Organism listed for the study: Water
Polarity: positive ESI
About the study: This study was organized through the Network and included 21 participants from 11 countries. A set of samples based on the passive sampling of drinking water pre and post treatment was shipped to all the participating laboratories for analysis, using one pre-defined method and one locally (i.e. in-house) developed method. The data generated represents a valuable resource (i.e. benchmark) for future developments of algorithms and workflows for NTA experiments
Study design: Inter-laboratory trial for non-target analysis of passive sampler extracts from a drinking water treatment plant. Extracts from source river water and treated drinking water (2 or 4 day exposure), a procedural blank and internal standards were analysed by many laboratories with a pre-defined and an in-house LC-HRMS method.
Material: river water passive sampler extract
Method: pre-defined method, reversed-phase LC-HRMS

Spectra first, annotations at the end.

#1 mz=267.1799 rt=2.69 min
55.0552: 62 = C4H7+, 57.0344: 999 = C3H5O+,
59.0500: 514 = C3H7O+, 69.0707: 66 = C5H9+,
73.0292: 314 = C3H5O2+, 73.0656: 71 = C4H9O+,
75.0448: 429 = C3H7O2+, 97.0652: 91 = C6H9O+,
99.0809: 135 = C6H11O+, 113.0601: 113 = C6H9O2+,
115.0756: 442 = C6H11O2+, 133.0860: 303 = C6H13O3+,
173.1176: 92 = C9H17O3+ (C3H10O3 lost), 191.1277: 88 = C9H19O4+ (C3H8O2 lost)
#2 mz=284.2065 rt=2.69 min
57.0344: 999 = C3H5O+, 59.0500: 507 = C3H7O+,
69.0706: 58 = C5H9+, 73.0291: 306 = C3H5O2+,
75.0447: 415 = C3H7O2+, 97.0652: 94 = C6H9O+,
99.0808: 218 = C6H11O+, 113.0600: 146 = C6H9O2+,
115.0755: 559 = C6H11O2+, 133.0859: 528 = C6H13O3+,
173.1172: 216 = C9H17O3+, 191.1276: 305 = C9H19O4+ (C3H11NO2 lost),
267.1797: 629, 268.1822: 93
#3 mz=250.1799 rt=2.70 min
55.0550: 154 = C4H7+, 59.0500: 455 = C3H7O+,
79.0548: 169 = C6H7+, 81.0703: 261 = C6H9+,
95.0494: 97 = C6H7O+, 105.0703: 294 = C8H9+,
107.0495: 999 = C7H7O+, 107.0854: 98 = C8H11+,
133.0647: 449 = C9H9O+, 145.0651: 161,
201.1275: 331 = C14H17O+ (CH7NO lost), 232.1690: 857,
233.1724: 132, 250.1807: 665 = C15H24NO2+ precursor
#4 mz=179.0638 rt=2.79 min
56.9656: 32, 59.0499: 25,
67.0549: 26 = C5H7+, 80.0502: 148 = C5H6N+ (C4H5NS lost),
81.0705: 26 = C6H9+ (C3H2N2S lost), 91.0548: 50 = C7H7+ (C2H4N2S lost),
97.0653: 26, 101.0793: 35,
106.0655: 48 = C7H8N+ (C2H3NS lost), 121.0649: 25,
152.1071: 87, 164.0402: 553 = C8H8N2S+•,
165.0434: 50, 179.0637: 999 = C9H11N2S+ precursor
#5 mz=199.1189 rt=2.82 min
55.0551: 256 = C4H7+, 55.9352: 57,
57.0707: 314 = C4H9+, 67.0550: 45 = C5H7+,
69.0706: 175 = C5H9+, 83.0859: 93 = C6H11+,
93.0703: 44, 95.0861: 45,
143.0563: 999 = C4H7N4O2+ (C4H8 lost), 199.1193: 67 = C8H15N4O2+ precursor
#6 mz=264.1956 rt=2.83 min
58.0661: 999 = C3H8N+ dimethyliminium, 107.0495: 67 = C7H7O+,
246.1851: 107 = C16H24NO+ (H2O lost), 264.1957: 128 = C16H26NO2+ precursor
#7 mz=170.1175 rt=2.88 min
55.0551: 999 = C4H7+, 55.9352: 244,
67.0549: 226 = C5H7+, 69.0705: 262 = C5H9+,
72.0451: 448 = C3H6NO+ (C6H10O lost), 79.0550: 282 = C6H7+ (C3H9NO2 lost),
81.0705: 333 = C6H9+ (C3H7NO2 lost), 83.0861: 449 = C6H11+ (C3H5NO2 lost),
88.9531: 224, 89.0714: 278,
107.0859: 215 = C8H11+ (CH5NO2 lost), 115.0545: 487,
128.0194: 412, 170.1175: 444 = C9H16NO2+ precursor
#8 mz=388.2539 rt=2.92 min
87.0446: 48 = C4H7O2+, 89.0602: 999 = C4H9O2+ (*CCOCCO),
90.0634: 48, 133.0859: 423 = C6H13O3+ (*CCOCCOCCO),
177.1119: 91 = C8H17O4+ (*CCOCCOCCOCCO), 371.2271: 359,
372.2297: 60, 388.2531: 51 = C16H38NO9+ precursor
#9 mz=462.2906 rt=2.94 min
57.0344: 199 = C3H5O+, 59.0500: 58 = C3H7O+,
87.0447: 107 = C4H7O2+, 89.0602: 999 = C4H9O2+,
101.0601: 179 = C5H9O2+, 107.0707: 44 = C4H11O3+,
133.0859: 517 = C6H13O3+, 145.0859: 202 = C7H13O3+,
445.2636: 409, 446.2667: 68,
462.2913: 160 = C19H44NO11+ precursor
#10 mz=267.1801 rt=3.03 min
57.0344: 999 = C3H5O+, 59.0500: 916 = C3H7O+,
69.0706: 71 = C5H9+, 73.0292: 268 = C3H5O2+,
75.0448: 768 = C3H7O2+, 89.0603: 97 = C4H9O2+,
97.0653: 112 = C6H9O+, 99.0445: 139 = C5H7O2+,
99.0809: 126 = C6H11O+, 113.0602: 75 = C6H9O2+,
115.0757: 264 = C6H11O2+, 117.0915: 74 = C6H13O2+,
133.0860: 543 = C6H13O3+, 173.1177: 64 = C9H17O3+ (C3H10O3 lost)
#11 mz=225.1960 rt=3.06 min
69.0455: 96 = C3H5N2+, 81.0454: 71 = C4H5N2+,
82.0531: 106, 95.0608: 754 = C5H7N2+,
96.0638: 45, 96.0692: 106,
109.0763: 93 = C6H9N2+, 111.0680: 40,
121.0761: 102 = C7H9N2+, 194.0813: 57,
207.1855: 999 = C13H23N2+ (H2O lost), 208.1888: 228,
225.1959: 891 = C13H25N2O+ precursor
#12 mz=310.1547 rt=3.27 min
53.0394: 72 = C4H5+, 71.0498: 55 = C4H7O+,
92.0500: 74 = C6H6N+, 93.0577: 188 = C6H7N+•,
94.0656: 208 = C6H8N+, 95.0496: 111 = C6H7O+,
106.0654: 149 = C7H8N+, 119.0605: 483 = C7H7N2+,
132.0807: 61 = C9H10N+, 134.0597: 170 = C8H8NO+,
195.0913: 28 = C13H11N2+, 212.1181: 246 = C13H14N3+ (C5H6O2 lost),
292.1447: 69 = C18H18N3O+ (H2O lost), 310.1547: 999 = C18H20N3O2+ precursor

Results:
1 (267.1799): C12H27O6+; most likely C12H26O6 as [M+H]+. No structure assigned.
Possible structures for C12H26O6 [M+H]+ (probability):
- 0.09 1-[2,3-bis(2-hydroxypropoxy)propoxy]propan-2-ol, CC(O)COCC(COCC(C)O)OCC(C)O
- 0.06 3-[2,3-bis(3-hydroxypropoxy)propoxy]propan-1-ol, OCCCOCC(COCCCO)OCCCO
- 0.85 other
2 (284.2065): C12H30NO6+; most likely C12H26O6 as [M+NH4]+. No structure assigned.
Possible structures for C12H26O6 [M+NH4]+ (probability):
- 0.30 1-[2,3-bis(2-hydroxypropoxy)propoxy]propan-2-ol, CC(O)COCC(COCC(C)O)OCC(C)O
- 0.04 3-[2,3-bis(3-hydroxypropoxy)propoxy]propan-1-ol, OCCCOCC(COCCCO)OCCCO
- 0.66 other
3 (250.1799): Ion formula C15H24NO2+; adduct and structure open.
4 (179.0638): Ion formula C9H11N2S+; adduct and structure open.
5 (199.1189): C8H15N4O2+; most likely C8H14N4O2 as [M+H]+. No structure assigned.
6 (264.1956): Level 2: Desvenlafaxine | C16H25NO2 | [M+H]+ | CN(C)CC(c1ccc(O)cc1)C1(O)CCCCC1. Class: Organooxygen compounds.
7 (170.1175): Ion formula C9H16NO2+; adduct and structure open.
Possible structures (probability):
- 0.07 9-amino-9-oxononanoic acid, NC(=O)CCCCCCCC(=O)O as [M+H-H2O]+
- 0.06 azecane-2,10-dione, O=C1CCCCCCCC(=O)N1 as [M+H]+
- 0.87 other
8 (388.2539): Best structure, with high confidence: Octaethylene glycol, OCCOCCOCCOCCOCCOCCOCCOCCO (C16H34O9, [M+NH4]+). Likely class: Organooxygen compounds.
Possible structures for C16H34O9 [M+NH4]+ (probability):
- 0.91 Octaethylene glycol, OCCOCCOCCOCCOCCOCCOCCOCCO
- 0.09 other
9 (462.2906): C19H44NO11+; most likely C19H40O11 as [M+NH4]+. No structure assigned. Likely class: Glycerolipids.
Possible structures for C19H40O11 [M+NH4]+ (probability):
- 0.06 OCCOCCOCCOCCOCC(O)COCCOCCOCCOCCO (in silico)
- 0.05 OCCOCCOCCOCCOCCOCC(O)COCCOCCOCCO (in silico)
- 0.89 other
10 (267.1801): C12H27O6+; most likely C12H26O6 as [M+H]+. No structure assigned.
Possible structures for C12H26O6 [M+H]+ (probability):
- 0.09 1-[2,3-bis(2-hydroxypropoxy)propoxy]propan-2-ol, CC(O)COCC(COCC(C)O)OCC(C)O
- 0.06 3-[2,3-bis(3-hydroxypropoxy)propoxy]propan-1-ol, OCCCOCC(COCCCO)OCCCO
- 0.85 other
11 (225.1960): C13H25N2O+; most likely C13H24N2O as [M+H]+. No structure assigned.
Possible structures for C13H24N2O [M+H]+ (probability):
- 0.31 1-(1H-imidazol-2-yl)decan-1-ol, CCCCCCCCCC(O)c1ncc[nH]1
- 0.69 other
12 (310.1547): C18H20N3O2+; most likely C18H19N3O2 as [M+H]+. No structure assigned.
